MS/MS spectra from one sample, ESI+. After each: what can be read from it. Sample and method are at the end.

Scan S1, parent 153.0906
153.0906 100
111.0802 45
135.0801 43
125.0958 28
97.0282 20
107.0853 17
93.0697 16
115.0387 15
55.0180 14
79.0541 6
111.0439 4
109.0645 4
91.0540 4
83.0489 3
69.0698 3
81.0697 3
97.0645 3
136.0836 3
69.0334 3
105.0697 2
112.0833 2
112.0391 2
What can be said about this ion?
Composition C9H13O2+; not identified further. Estimated probability 1.00. Retention 245 s.
Peak assignments: 55.0180 = C3H3O+ loss of C6H10O | 69.0334 = C4H5O+ loss of C5H8O | 69.0698 = C5H9+ loss of C4H4O2 | 79.0541 = C6H7+ loss of C3H6O2 | 81.0697 = C6H9+ loss of C3H4O2 | 83.0489 = C5H7O+ loss of C4H6O | 91.0540 = C7H7+ loss of C2H6O2 | 93.0697 = C7H9+ loss of C2H4O2 | 97.0282 = C5H5O2+ loss of C4H8 | 97.0645 = C6H9O+ loss of C3H4O | 105.0697 = C8H9+ loss of CH4O2 | 107.0853 = C8H11+ loss of CH2O2 | 109.0645 = C7H9O+ loss of C2H4O | 111.0439 = C6H7O2+ loss of C3H6 | 111.0802 = C7H11O+ loss of C2H2O | 125.0958 = C8H13O+ loss of CO | 135.0801 = C9H11O+ loss of H2O | 153.0906 = C9H13O2+ (precursor)

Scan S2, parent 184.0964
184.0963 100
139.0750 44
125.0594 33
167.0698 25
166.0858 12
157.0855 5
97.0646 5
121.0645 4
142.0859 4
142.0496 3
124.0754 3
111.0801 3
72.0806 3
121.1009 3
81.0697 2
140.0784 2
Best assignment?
Ion C9H14NO3+, likely [M+H]+ of C9H13NO3; structure open. Estimated probability 0.93. Retention 247 s.
Peak assignments: 72.0806 = C4H10N+ | 81.0697 = C6H9+ | 97.0646 = C6H9O+ loss of C3H5NO2 | 111.0801 = C7H11O+ loss of C2H3NO2 | 121.0645 = C8H9O+ loss of CH5NO2 | 124.0754 = C7H10NO+ loss of C2H4O2 | 125.0594 = C7H9O2+ loss of C2H5NO | 139.0750 = C8H11O2+ loss of CH3NO | 142.0496 = C6H8NO3+ loss of C3H6 | 142.0859 = C7H12NO2+ loss of C2H2O | 157.0855 = C8H13O3+ loss of HCN | 166.0858 = C9H12NO2+ loss of H2O | 167.0698 = C9H11O3+ loss of NH3 | 184.0963 = C9H14NO3+ (precursor)
Structure candidates for C9H13NO3 [M+H]+, most likely first: 3-Aipta, CC(=O)C1=C(O)C(C(C)C)NC1=O, p=0.15 | other, p=0.85

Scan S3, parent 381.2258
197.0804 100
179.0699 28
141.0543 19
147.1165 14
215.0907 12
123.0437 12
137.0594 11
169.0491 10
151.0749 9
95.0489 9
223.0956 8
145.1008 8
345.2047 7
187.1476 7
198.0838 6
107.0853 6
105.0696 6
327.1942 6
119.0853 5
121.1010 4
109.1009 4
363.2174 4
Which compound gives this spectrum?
Composition C21H33O6+; not identified further. Estimated probability 0.99. Retention 247 s.
Peak assignments: 95.0489 = C6H7O+ | 105.0696 = C8H9+ | 107.0853 = C8H11+ | 109.1009 = C8H13+ | 119.0853 = C9H11+ | 121.1010 = C9H13+ | 123.0437 = C7H7O2+ | 137.0594 = C8H9O2+ | 141.0543 = C7H9O3+ | 145.1008 = C11H13+ | 147.1165 = C11H15+ | 151.0749 = C9H11O2+ | 169.0491 = C8H9O4+ | 179.0699 = C10H11O3+ | 187.1476 = C14H19+ | 197.0804 = C10H13O4+ | 215.0907 = C10H15O5+ | 223.0956 = C12H15O4+ | 327.1942 = C21H27O3+ loss of 3 H2O | 345.2047 = C21H29O4+ loss of 2 H2O

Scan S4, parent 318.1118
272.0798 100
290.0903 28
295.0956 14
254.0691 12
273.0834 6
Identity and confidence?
No annotation. Retention 247 s.

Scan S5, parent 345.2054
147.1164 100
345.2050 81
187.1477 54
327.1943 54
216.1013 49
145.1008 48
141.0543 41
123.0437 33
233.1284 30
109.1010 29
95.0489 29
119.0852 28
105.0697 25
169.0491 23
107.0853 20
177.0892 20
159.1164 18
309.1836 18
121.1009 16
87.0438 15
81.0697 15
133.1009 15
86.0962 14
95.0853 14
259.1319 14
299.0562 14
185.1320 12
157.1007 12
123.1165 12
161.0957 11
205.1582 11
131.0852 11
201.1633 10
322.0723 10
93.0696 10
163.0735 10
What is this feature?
Precursor ion composition C21H29O4+; no structure assigned. Retention 247 s.
Peak assignments: 81.0697 = C6H9+ | 87.0438 = C4H7O2+ | 93.0696 = C7H9+ | 95.0489 = C6H7O+ | 95.0853 = C7H11+ | 105.0697 = C8H9+ | 107.0853 = C8H11+ | 109.1010 = C8H13+ | 119.0852 = C9H11+ | 121.1009 = C9H13+ | 123.0437 = C7H7O2+ | 123.1165 = C9H15+ | 131.0852 = C10H11+ | 133.1009 = C10H13+ | 141.0543 = C7H9O3+ | 145.1008 = C11H13+ | 147.1164 = C11H15+ | 157.1007 = C12H13+ | 159.1164 = C12H15+ | 161.0957 = C11H13O+ | 169.0491 = C8H9O4+ | 185.1320 = C14H17+ | 187.1477 = C14H19+ | 201.1633 = C15H21+ | 205.1582 = C14H21O+ | 259.1319 = C16H19O3+ loss of C5H10O | 309.1836 = C21H25O2+ loss of 2 H2O | 327.1943 = C21H27O3+ loss of H2O | 345.2050 = C21H29O4+ (precursor)

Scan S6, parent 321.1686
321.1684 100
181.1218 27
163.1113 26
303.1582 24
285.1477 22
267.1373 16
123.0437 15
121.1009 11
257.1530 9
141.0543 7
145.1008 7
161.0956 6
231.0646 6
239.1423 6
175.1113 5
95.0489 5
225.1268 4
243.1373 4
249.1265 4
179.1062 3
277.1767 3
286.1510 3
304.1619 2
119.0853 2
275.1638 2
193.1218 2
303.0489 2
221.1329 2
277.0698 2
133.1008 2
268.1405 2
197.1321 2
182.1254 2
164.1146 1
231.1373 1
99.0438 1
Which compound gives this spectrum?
Ion C18H25O5+, likely [M+H]+ of C18H24O5; structure open. Estimated probability 0.97. Retention 248 s.
Peak assignments: 95.0489 = C6H7O+ | 99.0438 = C5H7O2+ | 119.0853 = C9H11+ | 121.1009 = C9H13+ | 123.0437 = C7H7O2+ | 133.1008 = C10H13+ | 141.0543 = C7H9O3+ | 145.1008 = C11H13+ | 161.0956 = C11H13O+ | 163.1113 = C11H15O+ | 175.1113 = C12H15O+ | 179.1062 = C11H15O2+ | 181.1218 = C11H17O2+ | 193.1218 = C12H17O2+ | 197.1321 = C15H17+ | 221.1329 = C17H17+ | 225.1268 = C16H17O+ loss of C2H8O4 | 231.1373 = C15H19O2+ loss of C3H6O3 | 239.1423 = C17H19O+ loss of CH6O4 | 243.1373 = C16H19O2+ loss of C2H6O3 | 249.1265 = C18H17O+ loss of H8O4 | 257.1530 = C17H21O2+ loss of CH2O2 + H2O | 267.1373 = C18H19O2+ loss of 3 H2O | 275.1638 = C17H23O3+ loss of CH2O2 | 285.1477 = C18H21O3+ loss of 2 H2O | 303.1582 = C18H23O4+ loss of H2O | 321.1684 = C18H25O5+ (precursor)
Structure candidates for C18H24O5 [M+H]+, most likely first: CC12CCC3C(CCC4(O)C(O)C(=O)C=CC34O)C1CCC2=O, p=0.04 | Tricycloalternarene L, CC(CCC(=O)O)C1=CCC2(C)OC3=C(CC12)C(=O)CCC3O, p=0.03 | Tricycloalternarene a, CC(CCC(=O)O)C1=CCC2(C)OC3=C(CC12)C(=O)C(O)CC3, p=0.03 | other, p=0.90

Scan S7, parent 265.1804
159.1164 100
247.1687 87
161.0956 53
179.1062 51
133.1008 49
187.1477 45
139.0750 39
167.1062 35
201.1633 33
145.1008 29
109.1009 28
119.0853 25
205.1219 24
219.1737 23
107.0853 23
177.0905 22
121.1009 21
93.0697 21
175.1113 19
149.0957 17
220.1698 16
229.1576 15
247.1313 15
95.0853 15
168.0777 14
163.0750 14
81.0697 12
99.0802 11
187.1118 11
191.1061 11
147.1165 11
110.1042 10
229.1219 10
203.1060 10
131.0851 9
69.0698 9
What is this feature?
Composition C16H25O3+; not identified further. Estimated probability 1.00. Retention 249 s.
Peak assignments: 69.0698 = C5H9+ | 81.0697 = C6H9+ | 93.0697 = C7H9+ | 95.0853 = C7H11+ | 99.0802 = C6H11O+ | 107.0853 = C8H11+ | 109.1009 = C8H13+ | 119.0853 = C9H11+ | 121.1009 = C9H13+ | 131.0851 = C10H11+ | 133.1008 = C10H13+ | 139.0750 = C8H11O2+ | 145.1008 = C11H13+ | 147.1165 = C11H15+ | 149.0957 = C10H13O+ | 159.1164 = C12H15+ | 161.0956 = C11H13O+ | 163.0750 = C10H11O2+ | 167.1062 = C10H15O2+ loss of C6H10O | 168.0777 = C9H12O3+• | 175.1113 = C12H15O+ loss of C4H10O2 | 177.0905 = C11H13O2+ loss of C5H12O | 179.1062 = C11H15O2+ loss of C5H10O | 187.1118 = C13H15O+ loss of C3H10O2 | 187.1477 = C14H19+ loss of C2H6O3 | 191.1061 = C12H15O2+ loss of C4H10O | 201.1633 = C15H21+ loss of CH2O2 + H2O | 203.1060 = C13H15O2+ loss of C3H10O | 205.1219 = C13H17O2+ loss of C3H8O | 219.1737 = C15H23O+ loss of CH2O2 | 229.1576 = C16H21O+ loss of 2 H2O | 247.1687 = C16H23O2+ loss of H2O

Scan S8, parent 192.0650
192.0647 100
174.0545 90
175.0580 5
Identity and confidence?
Composition C10H10NO3+; not identified further. Estimated probability 1.00. Retention 251 s.
Peak assignments: 174.0545 = C10H8NO2+ loss of H2O | 192.0647 = C10H10NO3+ (precursor)

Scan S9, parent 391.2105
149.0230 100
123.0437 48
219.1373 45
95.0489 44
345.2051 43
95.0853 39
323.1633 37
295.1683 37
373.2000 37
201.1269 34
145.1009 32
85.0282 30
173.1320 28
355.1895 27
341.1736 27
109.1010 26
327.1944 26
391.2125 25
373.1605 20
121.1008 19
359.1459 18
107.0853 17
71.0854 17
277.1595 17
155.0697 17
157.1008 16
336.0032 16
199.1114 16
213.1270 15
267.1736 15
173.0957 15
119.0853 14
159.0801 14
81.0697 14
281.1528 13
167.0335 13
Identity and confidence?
Composition C22H31O6+; not identified further. Estimated probability 1.00. Retention 252 s.
Peak assignments: 71.0854 = C5H11+ | 81.0697 = C6H9+ | 85.0282 = C4H5O2+ | 95.0489 = C6H7O+ | 95.0853 = C7H11+ | 107.0853 = C8H11+ | 109.1010 = C8H13+ | 119.0853 = C9H11+ | 121.1008 = C9H13+ | 123.0437 = C7H7O2+ | 145.1009 = C11H13+ | 149.0230 = C8H5O3+ | 155.0697 = C8H11O3+ | 157.1008 = C12H13+ | 159.0801 = C11H11O+ | 167.0335 = C8H7O4+ | 173.0957 = C12H13O+ | 173.1320 = C13H17+ | 199.1114 = C14H15O+ | 201.1269 = C14H17O+ | 213.1270 = C15H17O+ | 219.1373 = C14H19O2+ | 267.1736 = C19H23O+ | 281.1528 = C19H21O2+ | 295.1683 = C20H23O2+ loss of C2H8O4 | 323.1633 = C21H23O3+ loss of CH8O3 | 327.1944 = C21H27O3+ loss of CH2O2 + H2O | 341.1736 = C21H25O4+ loss of CH6O2 | 345.2051 = C21H29O4+ loss of CH2O2 | 355.1895 = C22H27O4+ loss of 2 H2O | 373.2000 = C22H29O5+ loss of H2O | 391.2125 = C22H31O6+ (precursor)

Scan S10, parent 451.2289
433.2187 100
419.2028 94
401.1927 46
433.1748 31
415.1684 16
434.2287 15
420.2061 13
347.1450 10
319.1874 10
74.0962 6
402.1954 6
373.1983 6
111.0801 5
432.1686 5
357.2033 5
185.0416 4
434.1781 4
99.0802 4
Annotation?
Ion C22H36NaO8+, likely [M+Na]+ of C22H36O8; structure open. Estimated probability 0.98. Retention 253 s.
Peak assignments: 99.0802 = C6H11O+ | 111.0801 = C7H11O+ | 185.0416 = C6H10NaO5+ | 319.1874 = C17H28NaO4+ | 347.1450 = C17H24NaO6+ | 357.2033 = C20H30NaO4+ loss of C2H6O4 | 373.1983 = C20H30NaO5+ loss of C2H6O3 | 419.2028 = C21H32NaO7+ loss of CH4O | 433.2187 = C22H34NaO7+ loss of H2O

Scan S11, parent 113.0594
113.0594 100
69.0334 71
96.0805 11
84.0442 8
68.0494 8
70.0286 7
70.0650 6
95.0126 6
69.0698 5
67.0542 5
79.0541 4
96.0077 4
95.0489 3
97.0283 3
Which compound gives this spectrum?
Composition C6H9O2+; not identified further. Estimated probability 1.00. Retention 255 s.
Peak assignments: 67.0542 = C5H7+ loss of CH2O2 | 69.0334 = C4H5O+ loss of C2H4O | 69.0698 = C5H9+ loss of CO2 | 95.0489 = C6H7O+ loss of H2O | 97.0283 = C5H5O2+ loss of CH4 | 113.0594 = C6H9O2+ (precursor)
Structure candidates for C6H10O3 [M+H-H2O]+, most likely first: (Hydroxyethyl)methacrylate, C=C(C)C(=O)OCCO, p=0.38 | other, p=0.62

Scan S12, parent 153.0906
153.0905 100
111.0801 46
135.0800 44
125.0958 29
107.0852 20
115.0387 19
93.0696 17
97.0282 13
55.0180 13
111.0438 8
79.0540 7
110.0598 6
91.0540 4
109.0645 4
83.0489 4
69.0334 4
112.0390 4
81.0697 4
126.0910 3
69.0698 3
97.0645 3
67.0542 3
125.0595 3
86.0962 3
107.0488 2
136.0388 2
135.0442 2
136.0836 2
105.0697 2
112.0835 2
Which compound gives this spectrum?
Composition C9H13O2+; not identified further. Estimated probability 1.00. Retention 256 s.
Peak assignments: 55.0180 = C3H3O+ loss of C6H10O | 67.0542 = C5H7+ loss of C4H6O2 | 69.0334 = C4H5O+ loss of C5H8O | 69.0698 = C5H9+ loss of C4H4O2 | 79.0540 = C6H7+ loss of C3H6O2 | 81.0697 = C6H9+ loss of C3H4O2 | 83.0489 = C5H7O+ loss of C4H6O | 91.0540 = C7H7+ loss of C2H6O2 | 93.0696 = C7H9+ loss of C2H4O2 | 97.0282 = C5H5O2+ loss of C4H8 | 97.0645 = C6H9O+ loss of C3H4O | 105.0697 = C8H9+ loss of CH4O2 | 107.0488 = C7H7O+ loss of C2H6O | 107.0852 = C8H11+ loss of CH2O2 | 109.0645 = C7H9O+ loss of C2H4O | 111.0438 = C6H7O2+ loss of C3H6 | 111.0801 = C7H11O+ loss of C2H2O | 125.0595 = C7H9O2+ loss of C2H4 | 125.0958 = C8H13O+ loss of CO | 135.0800 = C9H11O+ loss of H2O | 153.0905 = C9H13O2+ (precursor)

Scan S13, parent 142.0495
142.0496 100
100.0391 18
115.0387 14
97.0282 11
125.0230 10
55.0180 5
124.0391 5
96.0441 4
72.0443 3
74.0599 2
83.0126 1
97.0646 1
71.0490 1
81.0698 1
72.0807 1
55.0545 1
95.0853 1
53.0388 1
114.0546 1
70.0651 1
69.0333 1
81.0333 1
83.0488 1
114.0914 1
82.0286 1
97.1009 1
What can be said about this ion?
Ion C6H8NO3+, likely [M+H]+ of C6H7NO3; structure open. Estimated probability 0.85. Retention 257 s.
Peak assignments: 53.0388 = C4H5+ loss of C2H3NO3 | 55.0180 = C3H3O+ loss of C3H5NO2 | 55.0545 = C4H7+ loss of C2HNO3 | 69.0333 = C4H5O+ loss of C2H3NO2 | 70.0651 = C4H8N+ loss of C2O3 | 71.0490 = C4H7O+ loss of C2HNO2 | 72.0443 = C3H6NO+ loss of C3H2O2 | 81.0333 = C5H5O+ loss of CH3NO2 | 82.0286 = C4H4NO+ loss of C2H4O2 | 83.0126 = C4H3O2+ loss of C2H5NO | 83.0488 = C5H7O+ loss of CHNO2 | 96.0441 = C5H6NO+ loss of CH2O2 | 97.0282 = C5H5O2+ loss of CH3NO | 100.0391 = C4H6NO2+ loss of C2H2O | 114.0546 = C5H8NO2+ loss of CO | 115.0387 = C5H7O3+ loss of HCN | 124.0391 = C6H6NO2+ loss of H2O | 125.0230 = C6H5O3+ loss of NH3 | 142.0496 = C6H8NO3+ (precursor)
Structure candidates for C6H7NO3 [M+H]+, most likely first: azepane-2,4,5-trione, O=C1CC(=O)C(=O)CCN1, p=0.06 | 4-acetyl-3-hydroxy-1,2-dihydropyrrol-5-one, CC(=O)C1=C(O)CNC1=O, p=0.04 | 4-hydroxy-6-oxo-2,3-dihydro-1H-pyridine-5-carbaldehyde, O=CC1=C(O)CCNC1=O, p=0.03 | 3-acetyl-4-hydroxy-1,2-dihydropyrrol-5-one, CC(=O)C1=C(O)C(=O)NC1, p=0.03 | other, p=0.84

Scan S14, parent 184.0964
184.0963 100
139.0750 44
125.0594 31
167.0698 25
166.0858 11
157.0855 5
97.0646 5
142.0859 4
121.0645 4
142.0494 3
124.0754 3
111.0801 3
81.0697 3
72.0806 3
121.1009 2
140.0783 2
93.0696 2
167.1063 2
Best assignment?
Ion C9H14NO3+, likely [M+H]+ of C9H13NO3; structure open. Estimated probability 0.93. Retention 257 s.
Peak assignments: 72.0806 = C4H10N+ | 81.0697 = C6H9+ | 93.0696 = C7H9+ loss of C2H5NO3 | 97.0646 = C6H9O+ loss of C3H5NO2 | 111.0801 = C7H11O+ loss of C2H3NO2 | 121.0645 = C8H9O+ loss of CH5NO2 | 124.0754 = C7H10NO+ loss of C2H4O2 | 125.0594 = C7H9O2+ loss of C2H5NO | 139.0750 = C8H11O2+ loss of CH3NO | 142.0494 = C6H8NO3+ loss of C3H6 | 142.0859 = C7H12NO2+ loss of C2H2O | 157.0855 = C8H13O3+ loss of HCN | 166.0858 = C9H12NO2+ loss of H2O | 167.0698 = C9H11O3+ loss of NH3 | 184.0963 = C9H14NO3+ (precursor)
Structure candidates for C9H13NO3 [M+H]+, most likely first: 3-Aipta, CC(=O)C1=C(O)C(C(C)C)NC1=O, p=0.15 | other, p=0.85

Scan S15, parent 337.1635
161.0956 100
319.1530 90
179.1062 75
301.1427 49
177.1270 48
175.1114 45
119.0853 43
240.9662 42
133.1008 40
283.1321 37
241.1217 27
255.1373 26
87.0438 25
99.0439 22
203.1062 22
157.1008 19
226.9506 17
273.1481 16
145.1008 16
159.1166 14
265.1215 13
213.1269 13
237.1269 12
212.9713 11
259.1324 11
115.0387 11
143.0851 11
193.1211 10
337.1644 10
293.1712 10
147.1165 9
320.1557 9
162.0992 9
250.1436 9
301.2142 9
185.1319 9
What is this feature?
Ion C18H25O6+, likely [M+H]+ of C18H24O6; structure open. Estimated probability 0.74. Retention 258 s.
Peak assignments: 87.0438 = C4H7O2+ | 99.0439 = C5H7O2+ | 115.0387 = C5H7O3+ | 119.0853 = C9H11+ | 133.1008 = C10H13+ | 143.0851 = C11H11+ | 145.1008 = C11H13+ | 147.1165 = C11H15+ | 157.1008 = C12H13+ | 159.1166 = C12H15+ | 161.0956 = C11H13O+ | 175.1114 = C12H15O+ | 177.1270 = C12H17O+ | 179.1062 = C11H15O2+ | 185.1319 = C14H17+ | 193.1211 = C12H17O2+ | 203.1062 = C13H15O2+ | 213.1269 = C15H17O+ | 237.1269 = C17H17O+ | 241.1217 = C16H17O2+ loss of C2H8O4 | 255.1373 = C17H19O2+ loss of CH6O4 | 259.1324 = C16H19O3+ loss of C2H6O3 | 265.1215 = C18H17O2+ loss of H8O4 | 273.1481 = C17H21O3+ loss of CH2O2 + H2O | 283.1321 = C18H19O3+ loss of 3 H2O | 301.1427 = C18H21O4+ loss of 2 H2O | 319.1530 = C18H23O5+ loss of H2O | 337.1644 = C18H25O6+ (precursor)
Structure candidates for C18H24O6 [M+H]+, most likely first: Dihydrotetrodecamycin, CC1OC(=O)C2=C1OC1C(O)C3(O)CCCCC3C(C)(C2=O)C1C, p=0.05 | CC(CCC(=O)O)C1=CCC2(C)OC3=C(CC12)C(=O)C(O)CC3O (in silico), p=0.03 | other, p=0.92

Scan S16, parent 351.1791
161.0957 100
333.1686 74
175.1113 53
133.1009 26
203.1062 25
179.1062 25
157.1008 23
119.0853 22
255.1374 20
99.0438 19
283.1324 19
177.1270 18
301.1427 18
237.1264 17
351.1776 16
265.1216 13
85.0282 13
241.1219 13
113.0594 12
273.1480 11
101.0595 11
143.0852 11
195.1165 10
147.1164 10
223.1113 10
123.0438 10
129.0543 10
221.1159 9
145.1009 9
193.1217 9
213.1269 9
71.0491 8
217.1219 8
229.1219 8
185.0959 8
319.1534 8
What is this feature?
Composition C19H27O6+; not identified further. Estimated probability 0.99. Retention 259 s.
Peak assignments: 71.0491 = C4H7O+ | 85.0282 = C4H5O2+ | 99.0438 = C5H7O2+ | 101.0595 = C5H9O2+ | 113.0594 = C6H9O2+ | 119.0853 = C9H11+ | 123.0438 = C7H7O2+ | 129.0543 = C6H9O3+ | 133.1009 = C10H13+ | 143.0852 = C11H11+ | 145.1009 = C11H13+ | 147.1164 = C11H15+ | 157.1008 = C12H13+ | 161.0957 = C11H13O+ | 175.1113 = C12H15O+ | 177.1270 = C12H17O+ | 179.1062 = C11H15O2+ | 185.0959 = C13H13O+ | 193.1217 = C12H17O2+ | 203.1062 = C13H15O2+ | 213.1269 = C15H17O+ | 217.1219 = C14H17O2+ | 221.1159 = C13H17O3+ | 223.1113 = C16H15O+ | 229.1219 = C15H17O2+ | 237.1264 = C17H17O+ | 241.1219 = C16H17O2+ | 255.1374 = C17H19O2+ loss of C2H8O4 | 265.1216 = C18H17O2+ loss of CH10O4 | 273.1480 = C17H21O3+ loss of C2H6O3 | 283.1324 = C18H19O3+ loss of CH8O3 | 301.1427 = C18H21O4+ loss of CH6O2 | 319.1534 = C18H23O5+ loss of CH4O | 333.1686 = C19H25O5+ loss of H2O | 351.1776 = C19H27O6+ (precursor)

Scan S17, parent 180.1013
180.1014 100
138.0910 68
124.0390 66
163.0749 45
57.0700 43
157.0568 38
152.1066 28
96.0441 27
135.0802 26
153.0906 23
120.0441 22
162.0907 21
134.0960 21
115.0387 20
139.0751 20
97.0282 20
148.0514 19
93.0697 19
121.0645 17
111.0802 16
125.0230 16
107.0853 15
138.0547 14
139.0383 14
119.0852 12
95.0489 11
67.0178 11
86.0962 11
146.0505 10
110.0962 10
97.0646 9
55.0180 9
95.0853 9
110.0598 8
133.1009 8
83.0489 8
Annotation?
Tentative composition C10H14NO2+. Estimated probability 0.87. Retention 260 s.
Peak assignments: 55.0180 = C3H3O+ | 57.0700 = C4H9+ | 67.0178 = C4H3O+ | 83.0489 = C5H7O+ loss of C5H7NO | 93.0697 = C7H9+ loss of C3H5NO2 | 95.0489 = C6H7O+ loss of C4H7NO | 95.0853 = C7H11+ loss of C3H3NO2 | 96.0441 = C5H6NO+ loss of C5H8O | 97.0282 = C5H5O2+ loss of C5H9N | 97.0646 = C6H9O+ loss of C4H5NO | 107.0853 = C8H11+ loss of C2H3NO2 | 110.0598 = C6H8NO+ loss of C4H6O | 110.0962 = C7H12N+ loss of C3H2O2 | 111.0802 = C7H11O+ loss of C3H3NO | 119.0852 = C9H11+ loss of CH3NO2 | 120.0441 = C7H6NO+ loss of C3H8O | 121.0645 = C8H9O+ loss of C2H5NO | 124.0390 = C6H6NO2+ loss of C4H8 | 134.0960 = C9H12N+ loss of CH2O2 | 135.0802 = C9H11O+ loss of CH3NO | 138.0547 = C7H8NO2+ loss of C3H6 | 138.0910 = C8H12NO+ loss of C2H2O | 139.0751 = C8H11O2+ loss of C2H3N | 148.0514 = C9H8O2+• | 152.1066 = C9H14NO+ loss of CO | 153.0906 = C9H13O2+ loss of HCN | 162.0907 = C10H12NO+ loss of H2O | 163.0749 = C10H11O2+ loss of NH3 | 180.1014 = C10H14NO2+ (precursor)

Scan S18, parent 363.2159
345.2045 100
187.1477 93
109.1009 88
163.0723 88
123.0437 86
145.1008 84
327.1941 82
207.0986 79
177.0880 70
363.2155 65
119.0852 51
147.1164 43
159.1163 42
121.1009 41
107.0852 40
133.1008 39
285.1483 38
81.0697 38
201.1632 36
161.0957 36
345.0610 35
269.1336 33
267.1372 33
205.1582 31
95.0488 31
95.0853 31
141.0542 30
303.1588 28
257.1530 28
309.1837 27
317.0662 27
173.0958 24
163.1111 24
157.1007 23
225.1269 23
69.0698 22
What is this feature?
Composition C21H31O5+; not identified further. Estimated probability 1.00. Retention 261 s.
Peak assignments: 69.0698 = C5H9+ | 81.0697 = C6H9+ | 95.0488 = C6H7O+ | 95.0853 = C7H11+ | 107.0852 = C8H11+ | 109.1009 = C8H13+ | 119.0852 = C9H11+ | 121.1009 = C9H13+ | 123.0437 = C7H7O2+ | 133.1008 = C10H13+ | 141.0542 = C7H9O3+ | 145.1008 = C11H13+ | 147.1164 = C11H15+ | 157.1007 = C12H13+ | 159.1163 = C12H15+ | 161.0957 = C11H13O+ | 163.1111 = C11H15O+ | 173.0958 = C12H13O+ | 187.1477 = C14H19+ | 201.1632 = C15H21+ | 205.1582 = C14H21O+ | 257.1530 = C17H21O2+ | 267.1372 = C18H19O2+ loss of C3H12O3 | 285.1483 = C18H21O3+ loss of C3H10O2 | 303.1588 = C18H23O4+ loss of C3H8O | 309.1837 = C21H25O2+ loss of 3 H2O | 327.1941 = C21H27O3+ loss of 2 H2O | 345.2045 = C21H29O4+ loss of H2O | 363.2155 = C21H31O5+ (precursor)

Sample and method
Species: Alternaria
MS platform: Q Exactive
Method: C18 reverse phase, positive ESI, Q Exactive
Time: 3 weeks
Material: fungal culture extract
Extract: ethyl acetate
Dataset: Chemical and Genetic Fungal Diversity
Tags: LCMS, ALTERNARIA
MassIVE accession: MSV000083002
